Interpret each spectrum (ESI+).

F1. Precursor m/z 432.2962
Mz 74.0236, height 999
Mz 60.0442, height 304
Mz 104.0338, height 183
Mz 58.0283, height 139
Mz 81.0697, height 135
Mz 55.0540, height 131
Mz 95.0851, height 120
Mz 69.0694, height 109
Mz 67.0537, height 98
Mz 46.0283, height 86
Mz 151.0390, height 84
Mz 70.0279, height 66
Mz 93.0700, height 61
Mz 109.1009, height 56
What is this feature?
Ion formula C22H42NO7+; adduct and structure open. Estimated probability 0.99. tR 8.0 min.
Peaks: 46.0283 = CH4NO+; 55.0540 = C4H7+; 58.0283 = C2H4NO+; 60.0442 = C2H6NO+; 67.0537 = C5H7+; 69.0694 = C5H9+; 70.0279 = C3H4NO+; 74.0236 = C2H4NO2+; 81.0697 = C6H9+; 93.0700 = C7H9+; 95.0851 = C7H11+; 104.0338 = C3H6NO3+; 109.1009 = C8H13+; 151.0390 = C8H7O3+

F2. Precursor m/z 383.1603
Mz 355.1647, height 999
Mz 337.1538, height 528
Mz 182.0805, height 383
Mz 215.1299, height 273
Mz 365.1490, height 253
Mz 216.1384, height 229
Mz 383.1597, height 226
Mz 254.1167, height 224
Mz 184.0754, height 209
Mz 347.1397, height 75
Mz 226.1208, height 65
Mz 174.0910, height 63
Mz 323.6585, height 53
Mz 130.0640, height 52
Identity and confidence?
Ion formula C21H23N2O5+; adduct and structure open. Estimated probability 1.00. tR 8.0 min.
Peaks: 130.0640 = C9H8N+; 174.0910 = C11H12NO+; 182.0805 = C9H12NO3+; 184.0754 = C12H10NO+ (C9H13NO4 lost); 215.1299 = C14H17NO+•; 216.1384 = C14H18NO+ (C7H5NO4 lost); 226.1208 = C15H16NO+ (C6H7NO4 lost); 254.1167 = C16H16NO2+ (C5H7NO3 lost); 337.1538 = C20H21N2O3+ (CH2O2 lost); 347.1397 = C21H19N2O3+ (2 H2O lost); 355.1647 = C20H23N2O4+ (CO lost); 365.1490 = C21H21N2O4+ (H2O lost); 383.1597 = precursor

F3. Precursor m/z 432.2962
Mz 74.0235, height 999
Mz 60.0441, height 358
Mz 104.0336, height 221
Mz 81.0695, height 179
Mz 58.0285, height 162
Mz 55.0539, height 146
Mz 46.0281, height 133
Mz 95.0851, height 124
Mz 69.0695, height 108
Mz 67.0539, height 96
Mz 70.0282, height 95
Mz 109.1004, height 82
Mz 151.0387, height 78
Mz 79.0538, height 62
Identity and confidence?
Ion formula C22H42NO7+; adduct and structure open. Estimated probability 0.99. tR 8.0 min.
Peaks: 46.0281 = CH4NO+; 55.0539 = C4H7+; 58.0285 = C2H4NO+; 60.0441 = C2H6NO+; 67.0539 = C5H7+; 69.0695 = C5H9+; 70.0282 = C3H4NO+; 74.0235 = C2H4NO2+; 79.0538 = C6H7+; 81.0695 = C6H9+; 95.0851 = C7H11+; 104.0336 = C3H6NO3+; 109.1004 = C8H13+; 151.0387 = C8H7O3+

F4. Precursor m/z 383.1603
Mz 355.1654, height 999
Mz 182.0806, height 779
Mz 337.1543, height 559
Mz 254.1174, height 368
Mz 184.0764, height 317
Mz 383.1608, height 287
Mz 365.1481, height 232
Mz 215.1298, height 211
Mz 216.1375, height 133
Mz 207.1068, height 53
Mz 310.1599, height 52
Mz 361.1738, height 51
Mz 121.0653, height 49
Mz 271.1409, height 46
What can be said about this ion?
Level 4: C21H23N2O5+. tR 8.1 min.
Peaks: 121.0653 = C8H9O+; 182.0806 = C9H12NO3+; 184.0764 = C12H10NO+ (C9H13NO4 lost); 215.1298 = C14H17NO+•; 216.1375 = C14H18NO+ (C7H5NO4 lost); 254.1174 = C16H16NO2+ (C5H7NO3 lost); 337.1543 = C20H21N2O3+ (CH2O2 lost); 355.1654 = C20H23N2O4+ (CO lost); 365.1481 = C21H21N2O4+ (H2O lost); 383.1608 = precursor

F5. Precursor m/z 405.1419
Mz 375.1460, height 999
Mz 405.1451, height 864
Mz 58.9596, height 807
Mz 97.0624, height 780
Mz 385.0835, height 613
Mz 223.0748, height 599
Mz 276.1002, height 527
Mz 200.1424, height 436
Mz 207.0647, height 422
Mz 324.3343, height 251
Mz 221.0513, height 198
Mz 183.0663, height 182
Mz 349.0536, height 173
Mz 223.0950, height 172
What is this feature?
No confident match or formula. tR 8.1 min.

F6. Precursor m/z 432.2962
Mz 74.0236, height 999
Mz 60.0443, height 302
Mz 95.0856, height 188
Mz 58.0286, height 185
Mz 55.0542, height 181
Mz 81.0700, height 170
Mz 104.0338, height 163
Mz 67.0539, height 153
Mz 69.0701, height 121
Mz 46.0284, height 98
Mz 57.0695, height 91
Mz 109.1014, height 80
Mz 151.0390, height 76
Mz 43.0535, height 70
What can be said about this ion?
Ion C22H42NO7+, likely [M+H]+ of C22H41NO7; structure open. Estimated probability 0.96. tR 8.1 min.
Chance of each structure for C22H41NO7 [M+H]+: Sphingofungin C, CCCCCCC(O)CCCCCCC=CC(OC(C)=O)C(O)C(O)C(N)C(=O)O (0.19); 4-acetyloxy-2-amino-3,5,14-trihydroxyicos-6-enoic acid, CCCCCCC(O)CCCCCCC=CC(O)C(OC(C)=O)C(O)C(N)C(=O)O (0.06); not listed (0.75)
Peaks: 43.0535 = C3H7+; 46.0284 = CH4NO+; 55.0542 = C4H7+; 57.0695 = C4H9+; 58.0286 = C2H4NO+; 60.0443 = C2H6NO+; 67.0539 = C5H7+; 69.0701 = C5H9+; 74.0236 = C2H4NO2+; 81.0700 = C6H9+; 95.0856 = C7H11+; 104.0338 = C3H6NO3+; 109.1014 = C8H13+; 151.0390 = C8H7O3+

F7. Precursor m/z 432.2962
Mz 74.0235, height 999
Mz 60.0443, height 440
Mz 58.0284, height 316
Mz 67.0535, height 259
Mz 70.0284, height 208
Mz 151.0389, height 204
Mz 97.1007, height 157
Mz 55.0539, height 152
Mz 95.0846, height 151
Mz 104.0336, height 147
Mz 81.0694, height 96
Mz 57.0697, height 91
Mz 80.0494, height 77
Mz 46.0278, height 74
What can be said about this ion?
Ion C22H42NO7+, likely [M+H]+ of C22H41NO7; structure open. Estimated probability 0.95. tR 8.1 min.
Chance of each structure for C22H41NO7 [M+H]+: Sphingofungin C, CCCCCCC(O)CCCCCCC=CC(OC(C)=O)C(O)C(O)C(N)C(=O)O (0.19); 4-acetyloxy-2-amino-3,5,14-trihydroxyicos-6-enoic acid, CCCCCCC(O)CCCCCCC=CC(O)C(OC(C)=O)C(O)C(N)C(=O)O (0.06); not listed (0.75)
Peaks: 46.0278 = CH4NO+; 55.0539 = C4H7+; 57.0697 = C4H9+; 58.0284 = C2H4NO+; 60.0443 = C2H6NO+; 67.0535 = C5H7+; 70.0284 = C3H4NO+; 74.0235 = C2H4NO2+; 80.0494 = C5H6N+; 81.0694 = C6H9+; 95.0846 = C7H11+; 97.1007 = C7H13+; 104.0336 = C3H6NO3+; 151.0389 = C8H7O3+

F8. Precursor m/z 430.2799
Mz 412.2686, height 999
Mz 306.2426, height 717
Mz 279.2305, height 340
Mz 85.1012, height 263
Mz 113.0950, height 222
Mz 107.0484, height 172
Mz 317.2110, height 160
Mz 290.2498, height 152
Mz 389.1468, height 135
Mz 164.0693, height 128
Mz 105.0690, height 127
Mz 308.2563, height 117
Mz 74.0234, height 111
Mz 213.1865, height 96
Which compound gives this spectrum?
Ion C22H40NO7+, likely [M+H]+ of C22H39NO7; structure open. Estimated probability 0.93. tR 8.1 min.
Chance of each structure for C22H39NO7 [M+H]+: CCCCCCC(=O)CCCCCCC=CC(OC(C)=O)C(O)C(O)C(N)C(=O)O (in silico) (0.09); CCCCCCC(=O)CCCCCCC=CC(O)C(OC(C)=O)C(O)C(N)C(=O)O (in silico) (0.03); not listed (0.88)
Peaks: 74.0234 = C2H4NO2+; 85.1012 = C6H13+; 105.0690 = C8H9+; 107.0484 = C7H7O+; 113.0950 = C7H13O+; 164.0693 = C9H10NO2+; 279.2305 = C18H31O2+ (C4H9NO5 lost); 306.2426 = C19H32NO2+ (C3H8O5 lost); 308.2563 = C19H34NO2+ (C3H6O5 lost); 317.2110 = C20H29O3+ (C2H11NO4 lost); 412.2686 = C22H38NO6+ (H2O lost)

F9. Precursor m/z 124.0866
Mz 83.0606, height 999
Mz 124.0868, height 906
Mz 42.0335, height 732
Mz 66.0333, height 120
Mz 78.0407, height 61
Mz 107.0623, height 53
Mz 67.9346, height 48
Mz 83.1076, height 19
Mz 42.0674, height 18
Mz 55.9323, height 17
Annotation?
Ion formula C6H10N3+; adduct and structure open. Estimated probability 1.00. tR 8.1 min.
Peaks: 42.0335 = C2H4N+ (C4H6N2 lost); 66.0333 = C4H4N+ (C2H6N2 lost); 83.0606 = C4H7N2+ (C2H3N lost); 124.0868 = precursor

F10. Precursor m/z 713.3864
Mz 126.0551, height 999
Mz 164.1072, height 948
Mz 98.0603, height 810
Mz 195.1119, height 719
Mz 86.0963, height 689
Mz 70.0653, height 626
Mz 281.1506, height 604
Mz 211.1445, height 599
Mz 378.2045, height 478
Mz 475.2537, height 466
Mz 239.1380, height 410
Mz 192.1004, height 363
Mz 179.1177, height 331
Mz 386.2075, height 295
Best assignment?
Ion C36H53N6O9+, likely [M+H]+ of C36H52N6O9; structure open. Likely class: Peptidomimetics. Estimated probability 0.92. tR 8.2 min.
Peaks: 70.0653 = C4H8N+; 86.0963 = C5H12N+; 98.0603 = C5H8NO+; 126.0551 = C6H8NO2+; 164.1072 = C10H14NO+; 179.1177 = C10H15N2O+; 195.1119 = C10H15N2O2+; 211.1445 = C11H19N2O2+; 239.1380 = C12H19N2O3+; 378.2045 = C24H28NO3+; 386.2075 = C21H28N3O4+; 475.2537 = C24H35N4O6+

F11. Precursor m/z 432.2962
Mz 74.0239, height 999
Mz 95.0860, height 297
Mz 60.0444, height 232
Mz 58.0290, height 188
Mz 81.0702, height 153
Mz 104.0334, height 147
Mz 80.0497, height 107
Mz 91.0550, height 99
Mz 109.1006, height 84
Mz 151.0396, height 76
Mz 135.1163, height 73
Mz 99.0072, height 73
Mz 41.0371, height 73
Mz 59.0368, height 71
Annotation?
Ion C22H42NO7+, likely [M+H]+ of C22H41NO7; structure open. Estimated probability 0.94. tR 8.2 min.
Chance of each structure for C22H41NO7 [M+H]+: Sphingofungin C, CCCCCCC(O)CCCCCCC=CC(OC(C)=O)C(O)C(O)C(N)C(=O)O (0.18); 4-acetyloxy-2-amino-3,5,14-trihydroxyicos-6-enoic acid, CCCCCCC(O)CCCCCCC=CC(O)C(OC(C)=O)C(O)C(N)C(=O)O (0.06); not listed (0.76)
Peaks: 58.0290 = C2H4NO+; 60.0444 = C2H6NO+; 74.0239 = C2H4NO2+; 80.0497 = C5H6N+; 81.0702 = C6H9+; 91.0550 = C7H7+; 95.0860 = C7H11+; 99.0072 = C4H3O3+; 104.0334 = C3H6NO3+; 109.1006 = C8H13+; 135.1163 = C10H15+; 151.0396 = C8H7O3+

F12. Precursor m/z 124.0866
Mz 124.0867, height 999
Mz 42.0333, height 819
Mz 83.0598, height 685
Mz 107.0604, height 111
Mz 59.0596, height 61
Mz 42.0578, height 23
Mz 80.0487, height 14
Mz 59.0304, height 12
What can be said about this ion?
Ion formula C6H10N3+; adduct and structure open. Estimated probability 1.00. tR 8.2 min.
Peaks: 42.0333 = C2H4N+ (C4H6N2 lost); 59.0596 = C2H7N2+ (C4H3N lost); 83.0598 = C4H7N2+ (C2H3N lost); 107.0604 = C6H7N2+ (NH3 lost); 124.0867 = precursor

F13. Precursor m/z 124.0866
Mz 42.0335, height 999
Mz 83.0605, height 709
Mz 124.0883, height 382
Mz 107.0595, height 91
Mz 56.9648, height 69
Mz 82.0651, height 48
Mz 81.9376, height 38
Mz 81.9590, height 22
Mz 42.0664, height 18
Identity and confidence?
Ion formula C6H10N3+; adduct and structure open. Estimated probability 1.00. tR 8.2 min.
Peaks: 42.0335 = C2H4N+ (C4H6N2 lost); 82.0651 = C5H8N+ (CH2N2 lost); 83.0605 = C4H7N2+ (C2H3N lost); 107.0595 = C6H7N2+ (NH3 lost)

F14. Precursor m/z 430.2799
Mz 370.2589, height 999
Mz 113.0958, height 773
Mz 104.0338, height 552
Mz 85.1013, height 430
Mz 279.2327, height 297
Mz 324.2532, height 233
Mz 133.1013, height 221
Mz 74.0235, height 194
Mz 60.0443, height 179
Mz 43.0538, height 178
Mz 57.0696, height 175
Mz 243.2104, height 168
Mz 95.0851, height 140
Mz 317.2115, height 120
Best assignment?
Ion C22H40NO7+, likely [M+H]+ of C22H39NO7; structure open. Estimated probability 0.93. tR 8.2 min.
Chance of each structure for C22H39NO7 [M+H]+: CCCCCCC(=O)CCCCCCC=CC(OC(C)=O)C(O)C(O)C(N)C(=O)O (in silico) (0.11); CCCCCCC(=O)CCCCCCC=CC(O)C(OC(C)=O)C(O)C(N)C(=O)O (in silico) (0.04); not listed (0.85)
Peaks: 43.0538 = C3H7+; 57.0696 = C4H9+; 60.0443 = C2H6NO+; 74.0235 = C2H4NO2+; 85.1013 = C6H13+; 95.0851 = C7H11+; 104.0338 = C3H6NO3+; 113.0958 = C7H13O+; 133.1013 = C10H13+; 279.2327 = C18H31O2+ (C4H9NO5 lost); 317.2115 = C20H29O3+ (C2H11NO4 lost); 324.2532 = C19H34NO3+ (C3H6O4 lost); 370.2589 = C20H36NO5+ (C2H4O2 lost)

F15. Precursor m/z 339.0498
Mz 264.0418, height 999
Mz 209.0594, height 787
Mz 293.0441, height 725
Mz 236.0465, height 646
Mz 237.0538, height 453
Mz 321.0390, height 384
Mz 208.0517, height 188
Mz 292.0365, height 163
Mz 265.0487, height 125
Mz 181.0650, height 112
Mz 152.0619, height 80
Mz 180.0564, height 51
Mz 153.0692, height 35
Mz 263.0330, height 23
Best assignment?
Ion C18H11O7+, likely [M+H]+ of C18H10O7; structure open. Estimated probability 0.96. tR 8.3 min.
Peaks: 208.0517 = C14H8O2+•; 209.0594 = C14H9O2+ (C4H2O5 lost); 236.0465 = C15H8O3+•; 237.0538 = C15H9O3+ (C3H2O4 lost); 265.0487 = C16H9O4+ (C2H2O3 lost); 293.0441 = C17H9O5+ (CH2O2 lost)

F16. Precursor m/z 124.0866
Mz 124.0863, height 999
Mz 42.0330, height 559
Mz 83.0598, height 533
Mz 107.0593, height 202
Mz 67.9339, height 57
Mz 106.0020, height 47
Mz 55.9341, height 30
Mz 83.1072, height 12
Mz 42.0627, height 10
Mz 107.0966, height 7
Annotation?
Ion formula C6H10N3+; adduct and structure open. Estimated probability 1.00. tR 8.3 min.
Peaks: 42.0330 = C2H4N+ (C4H6N2 lost); 83.0598 = C4H7N2+ (C2H3N lost); 107.0593 = C6H7N2+ (NH3 lost); 124.0863 = precursor

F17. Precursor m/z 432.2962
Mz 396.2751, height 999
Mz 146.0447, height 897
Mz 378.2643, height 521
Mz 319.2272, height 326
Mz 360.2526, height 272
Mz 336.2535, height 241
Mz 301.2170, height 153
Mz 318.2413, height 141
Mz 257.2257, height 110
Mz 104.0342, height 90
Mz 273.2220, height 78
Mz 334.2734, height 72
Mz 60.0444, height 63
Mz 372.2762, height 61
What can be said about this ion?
Ion C22H42NO7+, likely [M+H]+ of C22H41NO7; structure open. Estimated probability 0.98. tR 8.4 min.
Chance of each structure for C22H41NO7 [M+H]+: Sphingofungin D, CCCCCCC(O)CCCCCCC=CC(O)C(O)C(O)C(NC(C)=O)C(=O)O (0.09); 4-acetyloxy-2-amino-3,5,14-trihydroxyicos-6-enoic acid, CCCCCCC(O)CCCCCCC=CC(O)C(OC(C)=O)C(O)C(N)C(=O)O (0.09); not listed (0.82)
Peaks: 60.0444 = C2H6NO+; 104.0342 = C3H6NO3+; 146.0447 = C5H8NO4+; 257.2257 = C19H29+ (C3H13NO7 lost); 273.2220 = C19H29O+ (C3H13NO6 lost); 301.2170 = C20H29O2+ (C2H13NO5 lost); 318.2413 = C20H32NO2+ (C2H10O5 lost); 319.2272 = C20H31O3+ (C2H11NO4 lost); 334.2734 = C21H36NO2+ (CH6O5 lost); 336.2535 = C20H34NO3+ (C2H8O4 lost); 360.2526 = C22H34NO3+ (H8O4 lost); 378.2643 = C22H36NO4+ (3 H2O lost); 396.2751 = C22H38NO5+ (2 H2O lost)

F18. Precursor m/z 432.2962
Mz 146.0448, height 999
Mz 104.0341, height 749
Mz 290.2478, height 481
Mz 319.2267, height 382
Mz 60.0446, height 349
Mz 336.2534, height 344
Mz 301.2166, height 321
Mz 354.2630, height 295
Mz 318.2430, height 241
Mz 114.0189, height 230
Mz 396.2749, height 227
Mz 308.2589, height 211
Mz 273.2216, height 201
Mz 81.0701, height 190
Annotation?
Ion C22H42NO7+, likely [M+H]+ of C22H41NO7; structure open. Estimated probability 0.98. tR 8.4 min.
Peaks: 60.0446 = C2H6NO+; 81.0701 = C6H9+; 104.0341 = C3H6NO3+; 114.0189 = C4H4NO3+; 146.0448 = C5H8NO4+; 273.2216 = C19H29O+ (C3H13NO6 lost); 290.2478 = C19H32NO+ (C3H10O6 lost); 301.2166 = C20H29O2+ (C2H13NO5 lost); 308.2589 = C19H34NO2+ (C3H8O5 lost); 318.2430 = C20H32NO2+ (C2H10O5 lost); 319.2267 = C20H31O3+ (C2H11NO4 lost); 336.2534 = C20H34NO3+ (C2H8O4 lost); 354.2630 = C20H36NO4+ (C2H6O3 lost); 396.2749 = C22H38NO5+ (2 H2O lost)

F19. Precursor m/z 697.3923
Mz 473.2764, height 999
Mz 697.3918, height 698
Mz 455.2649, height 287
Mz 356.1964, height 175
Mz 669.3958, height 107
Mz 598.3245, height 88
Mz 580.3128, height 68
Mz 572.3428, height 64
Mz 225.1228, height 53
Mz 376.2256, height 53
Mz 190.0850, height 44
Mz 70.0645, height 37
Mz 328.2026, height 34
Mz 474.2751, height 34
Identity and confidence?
No annotation. tR 8.4 min.

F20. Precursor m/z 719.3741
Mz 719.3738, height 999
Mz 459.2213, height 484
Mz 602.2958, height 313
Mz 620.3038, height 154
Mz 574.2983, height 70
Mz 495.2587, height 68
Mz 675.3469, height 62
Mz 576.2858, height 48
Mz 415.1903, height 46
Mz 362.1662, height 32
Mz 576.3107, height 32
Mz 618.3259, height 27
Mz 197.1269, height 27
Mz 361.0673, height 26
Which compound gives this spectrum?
No confident match or formula. tR 8.4 min.

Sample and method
Sample origin: Aspergillus section Flavi
MS platform: Agilent Quadrupole Time-of-Flight LC/MS
Sample: medium: Czapek yeast agar (CYA); extract: isopropanol:ethyl acetate (1:3) with 1% formic acid; time: 7 days; material: agar culture plugs
Data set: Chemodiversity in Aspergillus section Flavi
